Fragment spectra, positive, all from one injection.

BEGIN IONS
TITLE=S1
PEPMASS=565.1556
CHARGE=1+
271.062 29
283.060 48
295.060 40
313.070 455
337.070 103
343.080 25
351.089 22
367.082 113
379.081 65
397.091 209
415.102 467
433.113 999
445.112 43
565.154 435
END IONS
C26H29O14+; most likely C26H28O14 as [M+H]+. No structure assigned. Elutes at 5.2 min.
Annotated peaks: 283.060 C16H11O5+; 295.060 C17H11O5+; 313.070 C17H13O6+; 337.070 C19H13O6+; 367.082 C20H15O7+; 397.091 C21H17O8+; 415.102 C21H19O9+; 433.113 C21H21O10+; 445.112 C22H21O10+; 565.154 C26H29O14+ (precursor)
Possible structures for C26H28O14 [M+H]+ (probability): 34% O=c1cc(-c2ccc(O)cc2)oc2c(C3OC(CO)C(O)C(O)C3OC3OCC(O)C(O)C3O)c(O)cc(O)c12; 13% Isovitexin 2''-O-arabinoside, O=c1cc(-c2ccc(O)cc2)oc2cc(O)c(C3OC(CO)C(O)C(O)C3OC3OCC(O)C(O)C3O)c(O)c12; 53% none of these

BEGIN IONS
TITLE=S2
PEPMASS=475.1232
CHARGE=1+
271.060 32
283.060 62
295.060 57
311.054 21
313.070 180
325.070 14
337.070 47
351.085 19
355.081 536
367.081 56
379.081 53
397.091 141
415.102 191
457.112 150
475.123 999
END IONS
Composition C23H23O11+; not identified further. Class: Flavonoids. May be an in-source fragment. Elutes at 4.9 min.
Annotated peaks: 271.060 C15H11O5+; 283.060 C16H11O5+; 295.060 C17H11O5+; 313.070 C17H13O6+; 337.070 C19H13O6+; 355.081 C19H15O7+; 367.081 C20H15O7+; 379.081 C21H15O7+; 397.091 C21H17O8+; 415.102 C21H19O9+; 457.112 C23H21O10+; 475.123 C23H23O11+ (precursor)

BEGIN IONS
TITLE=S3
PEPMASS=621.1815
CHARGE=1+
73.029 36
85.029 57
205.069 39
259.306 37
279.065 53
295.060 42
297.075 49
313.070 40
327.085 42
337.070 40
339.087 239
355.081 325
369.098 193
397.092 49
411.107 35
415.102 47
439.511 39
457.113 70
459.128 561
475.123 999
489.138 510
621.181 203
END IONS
Composition C29H33O15+; not identified further. Elutes at 4.7 min.
Annotated peaks: 85.029 C4H5O2+; 279.065 C17H11O4+; 295.060 C17H11O5+; 297.075 C17H13O5+; 327.085 C18H15O6+; 339.087 C19H15O6+; 355.081 C19H15O7+; 369.098 C20H17O7+; 397.092 C21H17O8+; 415.102 C21H19O9+; 457.113 C23H21O10+; 459.128 C23H23O10+; 475.123 C23H23O11+; 489.138 C24H25O11+; 621.181 C29H33O15+ (precursor)

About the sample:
Source: Beta vulgaris
Instrument: Orbitrap Fusion
Material: leaf
Setting: botanical garden, adult live plants
Data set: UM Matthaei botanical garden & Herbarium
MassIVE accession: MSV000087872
